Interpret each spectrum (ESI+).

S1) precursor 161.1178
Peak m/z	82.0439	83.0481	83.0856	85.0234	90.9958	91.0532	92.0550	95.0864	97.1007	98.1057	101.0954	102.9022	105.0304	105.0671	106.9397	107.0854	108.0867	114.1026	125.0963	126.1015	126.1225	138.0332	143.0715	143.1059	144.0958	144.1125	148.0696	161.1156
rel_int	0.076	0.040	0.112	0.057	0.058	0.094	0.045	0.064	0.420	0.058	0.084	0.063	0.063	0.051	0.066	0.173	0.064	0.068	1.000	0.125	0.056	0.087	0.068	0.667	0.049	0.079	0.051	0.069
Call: Likely formula C8H16O3 ([M+H]+, ion C8H17O3+). Retention 2.8 min.
Ranked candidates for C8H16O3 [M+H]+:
  0.26 3-Hydroxyoctanoic acid, CCCCCC(O)CC(=O)O
  0.18 8-Hydroxyoctanoic acid, O=C(O)CCCCCCCO
  0.10 7-Hydroxyoctanoic acid, CC(O)CCCCCC(=O)O
  0.46 other
Peak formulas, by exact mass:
  83.0481 C5H7O+
  83.0856 C6H11+
  91.0532 C7H7+
  95.0864 C7H11+
  97.1007 C7H13+
  101.0954 C6H13O+
  107.0854 C8H11+
  125.0963 C8H13O+
  143.1059 C8H15O2+
  161.1156 C8H17O3+ (precursor)

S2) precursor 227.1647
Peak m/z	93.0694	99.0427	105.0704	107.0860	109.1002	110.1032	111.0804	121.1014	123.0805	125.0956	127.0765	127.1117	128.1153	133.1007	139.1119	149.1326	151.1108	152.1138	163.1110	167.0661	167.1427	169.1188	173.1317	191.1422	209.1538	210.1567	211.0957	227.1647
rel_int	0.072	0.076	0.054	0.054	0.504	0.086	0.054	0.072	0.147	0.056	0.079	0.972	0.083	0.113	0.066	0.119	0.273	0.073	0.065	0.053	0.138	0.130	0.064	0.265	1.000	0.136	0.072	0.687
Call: The ion is C13H23O3+. Retention 3.0 min.
Peak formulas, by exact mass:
  93.0694 C7H9+
  105.0704 C8H9+
  107.0860 C8H11+
  109.1002 C8H13+
  111.0804 C7H11O+
  121.1014 C9H13+
  123.0805 C8H11O+
  125.0956 C8H13O+
  127.1117 C8H15O+
  133.1007 C10H13+
  139.1119 C9H15O+
  149.1326 C11H17+
  151.1108 C10H15O+
  163.1110 C11H15O+
  167.1427 C11H19O+
  173.1317 C13H17+
  191.1422 C13H19O+
  209.1538 C13H21O2+
  227.1647 C13H23O3+ (precursor)

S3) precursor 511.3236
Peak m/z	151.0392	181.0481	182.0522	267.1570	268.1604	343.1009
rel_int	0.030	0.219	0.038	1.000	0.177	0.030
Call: The ion is C26H48NaO8+. Retention 3.0 min.
Peak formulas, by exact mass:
  181.0481 C7H10NaO4+
  267.1570 C13H24NaO4+

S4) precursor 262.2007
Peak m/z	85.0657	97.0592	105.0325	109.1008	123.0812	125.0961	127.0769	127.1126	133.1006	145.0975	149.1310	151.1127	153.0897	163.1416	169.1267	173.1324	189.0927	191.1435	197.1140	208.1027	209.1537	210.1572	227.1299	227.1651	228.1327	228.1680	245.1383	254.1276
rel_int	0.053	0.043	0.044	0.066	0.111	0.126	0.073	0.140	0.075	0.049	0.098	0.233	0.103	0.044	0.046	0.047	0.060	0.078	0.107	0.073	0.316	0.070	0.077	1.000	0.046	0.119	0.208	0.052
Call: Likely formula C13H24O4 ([M+NH4]+, ion C13H28NO4+). Retention 3.0 min.
Peak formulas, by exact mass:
  85.0657 C5H9O+
  105.0325 C7H5O+
  109.1008 C8H13+
  123.0812 C8H11O+
  125.0961 C8H13O+
  127.1126 C8H15O+
  133.1006 C10H13+
  151.1127 C10H15O+
  173.1324 C13H17+
  191.1435 C13H19O+
  209.1537 C13H21O2+
  227.1651 C13H23O3+

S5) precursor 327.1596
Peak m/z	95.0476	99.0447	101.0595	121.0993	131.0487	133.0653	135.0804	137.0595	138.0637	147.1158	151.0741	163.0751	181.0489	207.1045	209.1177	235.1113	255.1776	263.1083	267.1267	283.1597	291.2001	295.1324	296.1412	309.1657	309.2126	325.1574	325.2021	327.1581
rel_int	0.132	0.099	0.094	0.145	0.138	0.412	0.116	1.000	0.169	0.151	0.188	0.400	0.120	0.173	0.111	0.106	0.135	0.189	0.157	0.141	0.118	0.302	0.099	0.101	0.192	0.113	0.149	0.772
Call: The ion is C20H23O4+. Retention 3.0 min.
Ranked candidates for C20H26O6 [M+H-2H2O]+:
  0.30 Secoisolariciresinol, COc1cc(CC(CO)C(CO)Cc2ccc(O)c(OC)c2)ccc1O
  0.70 other
Peak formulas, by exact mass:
  99.0447 C5H7O2+
  101.0595 C5H9O2+
  131.0487 C9H7O+
  133.0653 C9H9O+
  135.0804 C9H11O+
  137.0595 C8H9O2+
  147.1158 C11H15+
  163.0751 C10H11O2+
  181.0489 C9H9O4+
  209.1177 C12H17O3+
  235.1113 C17H15O+
  263.1083 C18H15O2+
  295.1324 C19H19O3+
  327.1581 C20H23O4+ (precursor)

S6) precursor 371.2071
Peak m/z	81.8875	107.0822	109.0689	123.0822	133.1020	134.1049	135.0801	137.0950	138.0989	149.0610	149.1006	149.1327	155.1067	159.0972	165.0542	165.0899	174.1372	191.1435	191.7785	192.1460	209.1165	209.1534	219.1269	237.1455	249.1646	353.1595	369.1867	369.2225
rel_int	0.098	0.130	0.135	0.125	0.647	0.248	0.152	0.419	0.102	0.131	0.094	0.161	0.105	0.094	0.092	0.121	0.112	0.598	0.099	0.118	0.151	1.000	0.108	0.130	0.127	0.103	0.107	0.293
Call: The ion is C19H31O7+. Retention 3.1 min.
Peak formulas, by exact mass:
  133.1020 C10H13+
  135.0801 C9H11O+
  149.1327 C11H17+
  155.1067 C9H15O2+
  165.0542 C9H9O3+
  191.1435 C13H19O+
  209.1165 C12H17O3+
  209.1534 C13H21O2+

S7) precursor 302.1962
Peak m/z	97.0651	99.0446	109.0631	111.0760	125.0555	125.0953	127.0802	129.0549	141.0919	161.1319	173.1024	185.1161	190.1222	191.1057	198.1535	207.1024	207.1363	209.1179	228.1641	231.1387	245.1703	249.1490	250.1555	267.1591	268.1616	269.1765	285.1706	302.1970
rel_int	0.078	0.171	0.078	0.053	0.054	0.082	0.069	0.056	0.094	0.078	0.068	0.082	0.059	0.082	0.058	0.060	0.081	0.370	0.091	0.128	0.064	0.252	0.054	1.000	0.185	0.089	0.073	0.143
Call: Likely formula C15H24O5 ([M+NH4]+, ion C15H28NO5+). Retention 3.2 min.
Peak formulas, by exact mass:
  97.0651 C6H9O+
  99.0446 C5H7O2+
  125.0953 C8H13O+
  129.0549 C6H9O3+
  141.0919 C8H13O2+
  161.1319 C12H17+
  185.1161 C10H17O3+
  190.1222 C12H16NO+
  191.1057 C12H15O2+
  207.1024 C12H15O3+
  209.1179 C12H17O3+
  231.1387 C15H19O2+
  249.1490 C15H21O3+
  267.1591 C15H23O4+
  285.1706 C15H25O5+
  302.1970 C15H28NO5+ (precursor)

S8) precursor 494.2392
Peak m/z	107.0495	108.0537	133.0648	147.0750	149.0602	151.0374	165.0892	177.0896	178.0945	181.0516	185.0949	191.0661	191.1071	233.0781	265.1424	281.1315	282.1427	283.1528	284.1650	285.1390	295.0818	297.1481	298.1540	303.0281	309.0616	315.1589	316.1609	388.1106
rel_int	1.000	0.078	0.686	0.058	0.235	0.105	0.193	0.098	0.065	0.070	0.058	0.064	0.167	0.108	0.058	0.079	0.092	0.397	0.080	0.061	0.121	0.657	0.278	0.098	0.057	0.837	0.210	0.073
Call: The ion is C25H36NO9+. Class: Diarylheptanoids. Retention 3.3 min.
Peak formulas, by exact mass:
  107.0495 C7H7O+
  133.0648 C9H9O+
  149.0602 C9H9O2+
  185.0949 C13H13O+
  191.1071 C12H15O2+
  265.1424 C15H21O4+
  283.1528 C15H23O5+
  284.1650 C18H22NO2+
  295.0818 C14H15O7+
  297.1481 C19H21O3+
  309.0616 C14H13O8+
  315.1589 C19H23O4+

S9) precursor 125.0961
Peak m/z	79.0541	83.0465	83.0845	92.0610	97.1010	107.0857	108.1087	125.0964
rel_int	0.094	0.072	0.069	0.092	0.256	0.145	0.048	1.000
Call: The ion is C8H13O+. Retention 3.4 min.
Peak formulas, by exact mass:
  79.0541 C6H7+
  83.0845 C6H11+
  97.1010 C7H13+
  107.0857 C8H11+
  125.0964 C8H13O+ (precursor)

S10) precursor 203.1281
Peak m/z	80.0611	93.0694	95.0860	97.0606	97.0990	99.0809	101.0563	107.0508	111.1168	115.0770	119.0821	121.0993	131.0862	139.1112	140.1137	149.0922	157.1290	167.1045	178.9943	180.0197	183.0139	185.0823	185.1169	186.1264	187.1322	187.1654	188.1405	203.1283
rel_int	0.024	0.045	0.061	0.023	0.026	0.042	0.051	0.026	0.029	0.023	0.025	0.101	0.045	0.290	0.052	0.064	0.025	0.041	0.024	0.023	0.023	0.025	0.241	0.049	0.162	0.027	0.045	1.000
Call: Likely formula C10H18O4 ([M+H]+, ion C10H19O4+). Class: Fatty Acyls. Retention 3.6 min.
Ranked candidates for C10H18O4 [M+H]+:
  0.48 Sebacic acid, O=C(O)CCCCCCCCC(=O)O
  0.52 other
Peak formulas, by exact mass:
  93.0694 C7H9+
  95.0860 C7H11+
  99.0809 C6H11O+
  111.1168 C8H15+
  131.0862 C10H11+
  139.1112 C9H15O+
  185.1169 C10H17O3+
  203.1283 C10H19O4+ (precursor)

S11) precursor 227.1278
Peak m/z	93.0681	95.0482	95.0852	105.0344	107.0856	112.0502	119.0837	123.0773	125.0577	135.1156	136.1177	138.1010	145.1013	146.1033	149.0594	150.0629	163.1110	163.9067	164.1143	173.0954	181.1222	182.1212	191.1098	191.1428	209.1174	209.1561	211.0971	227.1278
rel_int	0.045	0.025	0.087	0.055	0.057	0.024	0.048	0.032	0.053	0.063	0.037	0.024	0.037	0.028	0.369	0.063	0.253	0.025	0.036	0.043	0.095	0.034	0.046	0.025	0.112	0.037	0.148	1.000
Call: The ion is C12H19O4+. Retention 3.7 min.
Peak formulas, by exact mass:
  95.0482 C6H7O+
  95.0852 C7H11+
  105.0344 C7H5O+
  107.0856 C8H11+
  145.1013 C11H13+
  149.0594 C9H9O2+
  163.1110 C11H15O+
  173.0954 C12H13O+
  181.1222 C11H17O2+
  209.1174 C12H17O3+
  211.0971 C11H15O4+
  227.1278 C12H19O4+ (precursor)

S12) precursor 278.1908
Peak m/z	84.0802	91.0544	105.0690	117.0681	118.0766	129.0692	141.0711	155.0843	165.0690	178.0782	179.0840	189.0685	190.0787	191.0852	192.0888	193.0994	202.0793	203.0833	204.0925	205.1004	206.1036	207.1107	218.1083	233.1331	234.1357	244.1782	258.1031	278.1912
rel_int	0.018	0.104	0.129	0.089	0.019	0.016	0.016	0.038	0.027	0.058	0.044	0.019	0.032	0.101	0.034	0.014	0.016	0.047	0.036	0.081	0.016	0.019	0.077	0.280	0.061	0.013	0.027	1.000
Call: The ion is C20H24N+. Class: Dibenzocycloheptenes. Retention 4.2 min.
Peak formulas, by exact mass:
  84.0802 C5H10N+
  91.0544 C7H7+
  105.0690 C8H9+
  129.0692 C10H9+
  165.0690 C13H9+
  178.0782 C14H10+•
  190.0787 C15H10+•
  191.0852 C15H11+
  204.0925 C16H12+•
  205.1004 C16H13+
  218.1083 C17H14+•
  233.1331 C18H17+
  278.1912 C20H24N+ (precursor)

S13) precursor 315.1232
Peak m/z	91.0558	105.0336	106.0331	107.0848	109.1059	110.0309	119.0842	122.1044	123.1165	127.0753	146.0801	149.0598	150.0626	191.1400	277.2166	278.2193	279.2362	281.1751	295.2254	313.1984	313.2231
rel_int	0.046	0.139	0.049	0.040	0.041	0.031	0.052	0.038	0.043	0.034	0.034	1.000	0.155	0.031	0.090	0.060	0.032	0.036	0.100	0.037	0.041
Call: Likely formula C18H18O5 ([M+H]+, ion C18H19O5+). Retention 4.2 min.
Ranked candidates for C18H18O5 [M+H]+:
  0.39 Diethylene glycol dibenzoate, O=C(OCCOCCOC(=O)c1ccccc1)c1ccccc1
  0.61 other
Peak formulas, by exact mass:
  105.0336 C7H5O+
  149.0598 C9H9O2+

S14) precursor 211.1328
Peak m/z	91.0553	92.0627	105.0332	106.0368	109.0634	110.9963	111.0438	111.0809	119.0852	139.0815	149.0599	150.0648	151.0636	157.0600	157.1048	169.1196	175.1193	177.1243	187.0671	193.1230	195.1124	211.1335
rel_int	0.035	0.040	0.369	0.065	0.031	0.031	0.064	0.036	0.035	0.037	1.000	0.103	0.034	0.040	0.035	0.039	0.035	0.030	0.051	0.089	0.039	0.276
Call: Likely formula C12H18O3 ([M+H]+, ion C12H19O3+). Retention 4.5 min.
Peak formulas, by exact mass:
  105.0332 C7H5O+
  111.0438 C6H7O2+
  149.0599 C9H9O2+
  193.1230 C12H17O2+
  211.1335 C12H19O3+ (precursor)

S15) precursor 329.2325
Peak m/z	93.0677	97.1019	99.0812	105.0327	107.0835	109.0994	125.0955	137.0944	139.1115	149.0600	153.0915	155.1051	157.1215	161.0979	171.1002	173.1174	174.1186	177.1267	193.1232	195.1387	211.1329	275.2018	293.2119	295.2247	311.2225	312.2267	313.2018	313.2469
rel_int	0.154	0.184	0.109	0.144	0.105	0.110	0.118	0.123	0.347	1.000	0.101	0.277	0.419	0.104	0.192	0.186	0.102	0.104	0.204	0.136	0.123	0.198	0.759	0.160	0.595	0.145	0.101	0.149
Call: The ion is C18H33O5+. Retention 4.5 min.
Peak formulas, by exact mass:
  97.1019 C7H13+
  99.0812 C6H11O+
  105.0327 C7H5O+
  125.0955 C8H13O+
  139.1115 C9H15O+
  149.0600 C9H9O2+
  153.0915 C9H13O2+
  157.1215 C9H17O2+
  173.1174 C9H17O3+
  177.1267 C12H17O+
  195.1387 C12H19O2+
  211.1329 C12H19O3+
  275.2018 C18H27O2+
  293.2119 C18H29O3+
  311.2225 C18H31O4+
  313.2018 C17H29O5+

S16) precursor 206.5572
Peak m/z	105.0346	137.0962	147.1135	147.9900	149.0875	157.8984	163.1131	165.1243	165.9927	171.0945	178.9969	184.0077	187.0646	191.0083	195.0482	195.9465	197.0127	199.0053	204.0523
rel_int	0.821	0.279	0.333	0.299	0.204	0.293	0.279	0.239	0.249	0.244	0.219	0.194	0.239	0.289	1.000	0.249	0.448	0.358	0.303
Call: Unknown. Retention 5.6 min.

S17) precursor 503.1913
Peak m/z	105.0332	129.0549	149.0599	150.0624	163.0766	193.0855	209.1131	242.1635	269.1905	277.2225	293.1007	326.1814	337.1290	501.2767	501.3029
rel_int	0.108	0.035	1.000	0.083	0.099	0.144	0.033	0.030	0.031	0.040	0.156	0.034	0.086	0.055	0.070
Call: Likely formula C26H30O10 ([M+H]+, ion C26H31O10+). Retention 5.6 min.
Ranked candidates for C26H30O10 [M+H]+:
  0.22 O=C(CCC(=O)OCCOCCOC(=O)c1ccccc1)OCCOCCOC(=O)c1ccccc1 (in silico)
  0.78 other
Peak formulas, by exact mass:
  105.0332 C7H5O+
  149.0599 C9H9O2+
  193.0855 C11H13O3+
  293.1007 C15H17O6+
  337.1290 C17H21O7+

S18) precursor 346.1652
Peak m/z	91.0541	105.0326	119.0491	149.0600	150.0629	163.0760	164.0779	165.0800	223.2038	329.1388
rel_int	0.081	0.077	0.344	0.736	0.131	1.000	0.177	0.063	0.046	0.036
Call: Likely formula C19H20O5 ([M+NH4]+, ion C19H24NO5+). Class: Benzene and substituted derivatives. Retention 5.8 min.
Ranked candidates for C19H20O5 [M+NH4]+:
  0.39 2-(2-benzoyloxyethoxy)ethyl 4-methylbenzoate, Cc1ccc(C(=O)OCCOCCOC(=O)c2ccccc2)cc1
  0.04 Cc1cccc(C(=O)OCCOCCOC(=O)c2ccccc2)c1 (in silico)
  0.57 other
Peak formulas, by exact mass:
  91.0541 C7H7+
  105.0326 C7H5O+
  119.0491 C8H7O+
  149.0600 C9H9O2+
  163.0760 C10H11O2+

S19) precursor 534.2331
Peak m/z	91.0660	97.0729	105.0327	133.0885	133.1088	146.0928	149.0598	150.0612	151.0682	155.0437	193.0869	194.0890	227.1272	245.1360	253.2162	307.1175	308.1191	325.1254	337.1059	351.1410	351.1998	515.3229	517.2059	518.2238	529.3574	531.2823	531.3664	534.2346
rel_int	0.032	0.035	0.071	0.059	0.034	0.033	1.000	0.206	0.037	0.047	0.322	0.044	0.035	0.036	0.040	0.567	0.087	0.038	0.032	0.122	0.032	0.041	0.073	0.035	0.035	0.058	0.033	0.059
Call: Likely formula C27H32O10 ([M+NH4]+, ion C27H36NO10+). Class: Benzene and substituted derivatives. Retention 5.9 min.
Ranked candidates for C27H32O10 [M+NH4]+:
  0.20 O=C(CCCC(=O)OCCOCCOC(=O)c1ccccc1)OCCOCCOC(=O)c1ccccc1 (in silico)
  0.80 other
Peak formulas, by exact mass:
  105.0327 C7H5O+
  149.0598 C9H9O2+
  193.0869 C11H13O3+
  253.2162 C16H29O2+
  307.1175 C16H19O6+
  517.2059 C27H33O10+
  534.2346 C27H36NO10+ (precursor)

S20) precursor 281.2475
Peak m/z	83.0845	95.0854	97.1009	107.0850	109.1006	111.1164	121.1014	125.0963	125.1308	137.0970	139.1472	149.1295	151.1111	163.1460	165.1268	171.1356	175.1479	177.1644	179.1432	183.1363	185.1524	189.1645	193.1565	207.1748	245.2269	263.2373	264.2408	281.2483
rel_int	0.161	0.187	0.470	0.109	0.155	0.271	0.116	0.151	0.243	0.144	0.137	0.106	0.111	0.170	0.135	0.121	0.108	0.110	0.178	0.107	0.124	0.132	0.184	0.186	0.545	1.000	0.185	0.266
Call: The ion is C18H33O2+. Class: Fatty Acyls. Retention 6.2 min.
Peak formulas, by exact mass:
  83.0845 C6H11+
  95.0854 C7H11+
  97.1009 C7H13+
  107.0850 C8H11+
  109.1006 C8H13+
  111.1164 C8H15+
  121.1014 C9H13+
  125.0963 C8H13O+
  137.0970 C9H13O+
  139.1472 C10H19+
  151.1111 C10H15O+
  165.1268 C11H17O+
  177.1644 C13H21+
  179.1432 C12H19O+
  185.1524 C11H21O2+
  207.1748 C14H23O+
  245.2269 C18H29+
  263.2373 C18H31O+
  281.2483 C18H33O2+ (precursor)

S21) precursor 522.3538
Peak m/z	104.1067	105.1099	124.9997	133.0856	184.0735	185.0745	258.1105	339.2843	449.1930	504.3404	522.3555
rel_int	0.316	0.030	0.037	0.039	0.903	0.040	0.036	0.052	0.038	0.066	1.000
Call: lysophosphatidylcholine; LPC 18:1; C26H52NO7P; [M+H]+. Double-bond position and branching are not determined. Retention 6.2 min.
Peak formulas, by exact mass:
  104.1067 C5H14NO+
  124.9997 C2H6O4P+
  184.0735 C5H15NO4P+
  258.1105 C8H21NO6P+
  522.3555 C26H53NO7P+ (precursor)

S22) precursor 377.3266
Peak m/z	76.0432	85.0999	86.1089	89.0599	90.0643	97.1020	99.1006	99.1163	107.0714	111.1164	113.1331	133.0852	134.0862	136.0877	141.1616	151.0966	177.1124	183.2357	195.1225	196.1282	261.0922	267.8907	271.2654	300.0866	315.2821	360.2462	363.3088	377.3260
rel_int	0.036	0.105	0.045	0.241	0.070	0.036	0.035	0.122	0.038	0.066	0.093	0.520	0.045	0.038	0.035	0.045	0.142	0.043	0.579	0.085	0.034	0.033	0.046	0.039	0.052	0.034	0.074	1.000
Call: Likely formula C21H44O5 ([M+H]+, ion C21H45O5+). Class: Organooxygen compounds. Retention 6.8 min.
Ranked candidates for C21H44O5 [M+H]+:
  0.43 2-[2-[2-(2-tridecoxyethoxy)ethoxy]ethoxy]ethanol, CCCCCCCCCCCCCOCCOCCOCCOCCO
  0.05 2-[2-[2-[2-(11-methyldodecoxy)ethoxy]ethoxy]ethoxy]ethanol, CC(C)CCCCCCCCCCOCCOCCOCCOCCO
  0.52 other
Peak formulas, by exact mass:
  97.1020 C7H13+
  99.1163 C7H15+
  111.1164 C8H15+
  113.1331 C8H17+
  151.0966 C6H15O4+
  195.1225 C8H19O5+
  363.3088 C20H43O5+
  377.3260 C21H45O5+ (precursor)

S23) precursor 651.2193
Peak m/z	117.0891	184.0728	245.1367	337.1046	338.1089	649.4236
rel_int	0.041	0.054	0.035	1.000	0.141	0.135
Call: The ion is C36H36NaO10+. Retention 7.2 min.
Peak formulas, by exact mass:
  337.1046 C18H18NaO5+

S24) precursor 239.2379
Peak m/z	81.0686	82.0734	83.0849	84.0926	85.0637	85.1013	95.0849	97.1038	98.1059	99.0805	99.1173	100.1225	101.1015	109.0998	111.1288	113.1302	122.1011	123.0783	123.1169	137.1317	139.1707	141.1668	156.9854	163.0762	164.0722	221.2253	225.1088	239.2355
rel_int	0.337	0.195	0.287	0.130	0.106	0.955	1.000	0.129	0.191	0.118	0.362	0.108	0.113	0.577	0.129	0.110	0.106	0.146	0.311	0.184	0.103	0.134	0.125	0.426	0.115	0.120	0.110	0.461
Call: The ion is C16H31O+. Class: Fatty Acyls. Retention 7.7 min.
Peak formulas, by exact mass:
  83.0849 C6H11+
  85.1013 C6H13+
  95.0849 C7H11+
  99.0805 C6H11O+
  99.1173 C7H15+
  123.1169 C9H15+
  137.1317 C10H17+
  221.2253 C16H29+
  239.2355 C16H31O+ (precursor)

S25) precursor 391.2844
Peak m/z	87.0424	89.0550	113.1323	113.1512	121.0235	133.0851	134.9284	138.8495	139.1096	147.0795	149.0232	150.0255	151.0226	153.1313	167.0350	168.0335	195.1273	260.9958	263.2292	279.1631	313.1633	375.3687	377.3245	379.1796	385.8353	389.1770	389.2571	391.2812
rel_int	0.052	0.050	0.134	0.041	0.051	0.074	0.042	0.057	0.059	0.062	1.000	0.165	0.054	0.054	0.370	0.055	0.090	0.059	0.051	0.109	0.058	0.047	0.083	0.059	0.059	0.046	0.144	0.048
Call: Likely formula C24H38O4 ([M+H]+, ion C24H39O4+). Class: Benzene and substituted derivatives. Retention 8.5 min.
Ranked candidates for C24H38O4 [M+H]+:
  0.04 2-hexadecoxycarbonylbenzoic acid, CCCCCCCCCCCCCCCCOC(=O)c1ccccc1C(=O)O
  0.04 Dioctyl Phthalate, CCCCCCCCOC(=O)c1ccccc1C(=O)OCCCCCCCC
  0.03 bis(6-methylheptan-2-yl) benzene-1,2-dicarboxylate, CC(C)CCCC(C)OC(=O)c1ccccc1C(=O)OC(C)CCCC(C)C
  0.89 other
Peak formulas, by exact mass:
  113.1323 C8H17+
  147.0795 C10H11O+
  149.0232 C8H5O3+
  391.2812 C24H39O4+ (precursor)

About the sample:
Sample origin: Homo sapiens
MS platform: maXis
Study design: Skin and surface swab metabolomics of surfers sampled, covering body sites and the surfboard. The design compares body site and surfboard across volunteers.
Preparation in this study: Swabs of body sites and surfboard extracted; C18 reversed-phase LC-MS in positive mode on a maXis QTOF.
Sample metadata: method: C18 reversed phase, positive mode, maXis; material: skin swab: Eye
Project: Surferbiome Ireland
MassIVE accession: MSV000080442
